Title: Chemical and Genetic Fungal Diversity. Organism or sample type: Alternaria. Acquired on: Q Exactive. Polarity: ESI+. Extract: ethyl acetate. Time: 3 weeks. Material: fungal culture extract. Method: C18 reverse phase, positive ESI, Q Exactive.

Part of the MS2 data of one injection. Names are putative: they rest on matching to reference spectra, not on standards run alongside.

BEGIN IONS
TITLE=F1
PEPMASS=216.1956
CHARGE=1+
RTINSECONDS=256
55.0544 139 C4H7+
57.0701 120 C4H9+
67.0542 72 C5H7+
69.0698 233 C5H9+
71.0491 59 C4H7O+
71.0855 84 C5H11+
81.0697 293 C6H9+
83.0854 538 C6H11+
85.0646 84 C5H9O+
93.0697 125 C7H9+
95.0854 208 C7H11+
97.0646 182 C6H9O+
97.1010 385 C7H13+
100.0754 73 C5H10NO+
107.0853 290 C8H11+
109.1010 109 C8H13+
111.0802 187 C7H11O+
114.0910 74 C6H12NO+
121.1009 222 C9H13+ (C3H13NO2 lost)
123.1166 88 C9H15+ (C3H11NO2 lost)
125.0958 172
135.1166 88 C10H15+ (C2H11NO2 lost)
139.1115 83 C9H15O+ (C3H11NO lost)
163.1478 999 C12H19+ (2 H2O + NH3 lost)
164.1511 63
181.1583 555 C12H21O+ (H2O + NH3 lost)
198.1849 293 C12H24NO+ (H2O lost)
216.1955 140 C12H26NO2+ (precursor)
END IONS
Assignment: Composition C12H26NO2+; not identified further. Likely class: Fatty Acyls. Estimated probability 1.00.

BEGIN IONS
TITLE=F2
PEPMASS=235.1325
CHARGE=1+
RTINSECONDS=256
67.0542 32
69.0334 150 C4H5O+
83.0125 63 C4H3O2+
83.0489 78 C5H7O+
95.0853 276 C7H11+
97.0646 36
109.0645 36
109.1009 35
111.0438 32
125.0230 999 C6H5O3+
126.0263 37
127.0386 33
133.1008 32
137.0594 44 C8H9O2+ (C6H10O lost)
141.0543 69 C7H9O3+ (C7H10 lost)
151.1114 59 C10H15O+ (C4H4O2 lost)
153.0543 61 C8H9O3+ (C6H10 lost)
153.0905 42 C9H13O2+ (C5H6O lost)
161.0957 32
165.0542 83 C9H9O3+ (C5H10 lost)
179.0701 30
179.1061 72 C11H15O2+ (C3H4O lost)
193.0855 70 C11H13O3+ (C3H6 lost)
235.1322 468 C14H19O3+ (precursor)
END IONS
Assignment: Composition C14H19O3+; not identified further. Estimated probability 1.00.

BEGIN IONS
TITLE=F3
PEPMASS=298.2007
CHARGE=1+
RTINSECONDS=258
83.0490 41 C5H7O+
95.0853 132 C7H11+
125.0231 298 C6H5O3+
141.0544 163 C7H9O3+
151.1114 32
153.0906 38
165.0542 54
179.1062 51 C11H15O2+
193.0856 47
235.1323 999 C14H19O3+ (C2H9NO lost)
236.1357 88
253.1428 564 C14H21O4+ (C2H7N lost)
254.1460 50
END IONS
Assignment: Ion C16H28NO4+, likely [M+NH4]+ of C16H24O4; structure open. Estimated probability 0.99.

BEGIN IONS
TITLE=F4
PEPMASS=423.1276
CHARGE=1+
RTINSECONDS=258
55.0545 188 C4H7+
83.0490 565 C5H7O+
157.0492 195 C7H9O4+
175.0385 329 C10H7O3+
187.0386 235 C11H7O3+
203.0335 337 C11H7O4+
207.0647 503 C11H11O4+
213.0178 231
217.0491 783 C12H9O4+
219.0647 259 C12H11O4+
227.0337 253 C13H7O4+
227.0692 194 C14H11O3+
233.0437 186 C12H9O5+
235.0594 220 C12H11O5+
241.0852 272 C15H13O3+
245.0437 565 C13H9O5+
245.0801 202 C14H13O4+
247.0594 288 C13H11O5+
259.0958 215 C15H15O4+
269.0800 306 C16H13O4+
287.0904 375 C16H15O5+
297.0749 870 C17H13O5+
306.1248 386
307.1310 261
311.0906 281 C18H15O5+
315.0855 388 C17H15O6+
329.1010 999 C18H17O6+ (C2H6O4 lost)
391.1012 244 C19H19O9+ (CH4O lost)
END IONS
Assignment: Composition C20H23O10+; not identified further. Estimated probability 0.97.

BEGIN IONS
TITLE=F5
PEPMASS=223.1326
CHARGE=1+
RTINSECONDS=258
67.0542 202 C5H7+
69.0698 58 C5H9+
81.0333 52 C5H5O+
81.0697 78 C6H9+
93.0697 64 C7H9+
95.0490 55 C6H7O+
95.0853 352 C7H11+
97.0646 195 C6H9O+
107.0853 90 C8H11+
109.1009 999 C8H13+
111.0438 154 C6H7O2+
113.0230 303 C5H5O3+
119.0853 81 C9H11+
125.0595 54 C7H9O2+ (C6H10O lost)
135.1165 64 C10H15+ (C3H4O3 lost)
137.0958 211 C9H13O+ (C4H6O2 lost)
145.1008 96 C11H13+ (C2H6O3 lost)
149.0594 88 C9H9O2+ (C4H10O lost)
153.0542 162 C8H9O3+ (C5H10 lost)
159.1164 117 C12H15+ (CH2O2 + H2O lost)
163.1113 172 C11H15O+ (C2H4O2 lost)
177.1269 97 C12H17O+ (CH2O2 lost)
181.0857 62 C10H13O3+ (C3H6 lost)
181.1216 58 C11H17O2+ (C2H2O lost)
187.1113 50 C13H15O+ (2 H2O lost)
205.0855 78
205.1217 139 C13H17O2+ (H2O lost)
223.1316 159 C13H19O3+ (precursor)
END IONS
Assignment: Composition C13H19O3+; not identified further. Estimated probability 1.00.

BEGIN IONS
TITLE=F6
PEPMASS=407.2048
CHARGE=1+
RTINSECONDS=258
55.0181 266 C3H3O+
55.0544 350 C4H7+
69.0698 184 C5H9+
83.0490 918 C5H7O+
107.0853 185 C8H11+
111.0802 999 C7H11O+
125.0958 215 C8H13O+
175.0750 621 C11H11O2+
177.0543 158 C10H9O3+
179.0335 541 C9H7O4+
189.0906 231 C12H13O2+
191.1063 212 C12H15O2+
201.0906 408 C13H13O2+
217.0854 452 C13H13O3+
219.1011 976 C13H15O3+
227.1062 153 C15H15O2+
229.1216 258 C15H17O2+
235.0960 218 C13H15O4+
261.1120 203 C15H17O4+
271.1323 244 C17H19O3+
285.1480 483 C18H21O3+
303.1581 430 C18H23O4+
311.1632 254 C20H23O3+ (C2H8O4 lost)
327.1584 216 C20H23O4+ (C2H8O3 lost)
329.1737 424 C20H25O4+ (C2H6O3 lost)
345.1685 281 C20H25O5+ (C2H6O2 lost)
371.1846 255 C22H27O5+ (2 H2O lost)
389.1975 197
END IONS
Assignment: Ion C22H31O7+, likely [M+H]+ of C22H30O7; structure open. Estimated probability 0.94.

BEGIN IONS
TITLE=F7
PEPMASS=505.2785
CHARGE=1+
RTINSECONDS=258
83.0490 43 C5H7O+
95.0853 107 C7H11+
125.0230 332 C6H5O3+
141.0543 160 C7H9O3+
151.1112 31
153.0905 32
165.0544 52 C9H9O3+
179.1062 49 C11H15O2+
193.0855 49 C11H13O3+
235.1323 999 C14H19O3+
236.1356 77
253.1427 496 C14H21O4+
254.1468 40
288.1591 36
299.1249 108
300.1589 41
317.1349 535
318.1380 64
334.1189 44
364.1740 47
461.0962 44
464.1242 71
END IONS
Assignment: Composition C28H41O8+; not identified further. Estimated probability 0.98.

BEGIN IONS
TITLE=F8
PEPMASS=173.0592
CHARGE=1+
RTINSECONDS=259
67.0542 20
69.0334 16
81.0699 13
86.0962 18
103.0540 44 C8H7+ (C3H2O2 lost)
109.1010 31
115.0539 45 C9H7+ (C2H2O2 lost)
117.0696 327 C9H9+ (C2O2 lost)
118.0728 17
122.0189 27
131.0489 137 C9H7O+ (C2H2O lost)
145.0645 405 C10H9O+ (CO lost)
145.1009 13
146.0684 25
150.0138 58
155.0599 93
173.0593 999 C11H9O2+ (precursor)
END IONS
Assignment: Composition C11H9O2+; not identified further. Estimated probability 1.00.

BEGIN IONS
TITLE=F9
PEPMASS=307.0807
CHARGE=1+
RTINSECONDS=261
189.0543 31
191.0335 999 C10H7O4+
192.0369 65
221.0440 81 C11H9O5+ (C4H6O2 lost)
235.0595 65 C12H11O5+ (C3H4O2 lost)
237.0388 80 C11H9O6+ (C4H6O lost)
263.0545 250 C13H11O6+ (C2H4O lost)
289.0701 107 C15H13O6+ (H2O lost)
307.0812 77 C15H15O7+ (precursor)
END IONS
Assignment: Composition C15H15O7+; not identified further. Estimated probability 0.99.

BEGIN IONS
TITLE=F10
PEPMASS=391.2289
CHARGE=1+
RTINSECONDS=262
177.0879 999 C7H9N6+
178.0919 41
207.0985 814 C8H11N6O+
208.1019 43
253.1401 43
283.1507 377
284.1530 33
END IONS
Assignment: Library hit: Hexa(methoxymethyl)melamine; C15H30N6O6; [M+H]+; COCN(COC)c1nc(N(COC)COC)nc(N(COC)COC)n1. (Organonitrogen compounds)

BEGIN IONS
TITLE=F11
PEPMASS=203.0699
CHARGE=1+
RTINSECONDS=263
91.0540 14 C7H7+
95.0853 7
105.0698 9 C8H9+ (C4H2O3 lost)
115.0539 104 C9H7+ (C3H4O3 lost)
117.0697 9 C9H9+ (C3H2O3 lost)
119.0853 10 C9H11+ (C3O3 lost)
129.0693 5
132.0568 10
133.0648 7 C9H9O+ (C3H2O2 lost)
133.1007 6
139.9819 6
143.0488 130 C10H7O+ (C2H4O2 lost)
144.0564 10
147.0801 33 C10H11O+ (C2O2 lost)
147.1166 11
160.0515 85 C10H8O2+•
161.0594 44 C10H9O2+ (C2H2O lost)
171.0436 145 C11H7O2+ (CH4O lost)
172.0484 11
175.0749 82 C11H11O2+ (CO lost)
188.0464 73 C11H8O3+•
189.0511 7
203.0698 999 C12H11O3+ (precursor)
END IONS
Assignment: Composition C12H11O3+; not identified further. Estimated probability 1.00.

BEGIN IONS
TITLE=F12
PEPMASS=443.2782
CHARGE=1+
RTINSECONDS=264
83.0478 81
85.0635 173
95.0478 83
95.0842 79
109.0633 97
109.1010 76 C8H13+
113.0595 171 C6H9O2+
121.0645 168 C8H9O+
123.0802 118 C8H11O+
165.0906 81 C10H13O2+
179.1063 114 C11H15O2+
227.1425 120 C16H19O+
265.1586 88 C19H21O+
283.1686 431 C19H23O2+
311.1993 183 C21H27O2+
313.2152 77 C21H29O2+
328.1537 175
329.2104 112 C21H29O3+
367.2257 195 C24H31O3+ (C3H8O2 lost)
389.2465 124 C27H33O2+ (3 H2O lost)
400.2091 113
407.2567 666 C27H35O3+ (2 H2O lost)
408.2607 118
424.2544 102
425.2673 999 C27H37O4+ (H2O lost)
426.2246 123
426.2716 172
443.2776 598 C27H39O5+ (precursor)
END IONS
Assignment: Composition C27H39O5+; not identified further. Estimated probability 1.00.
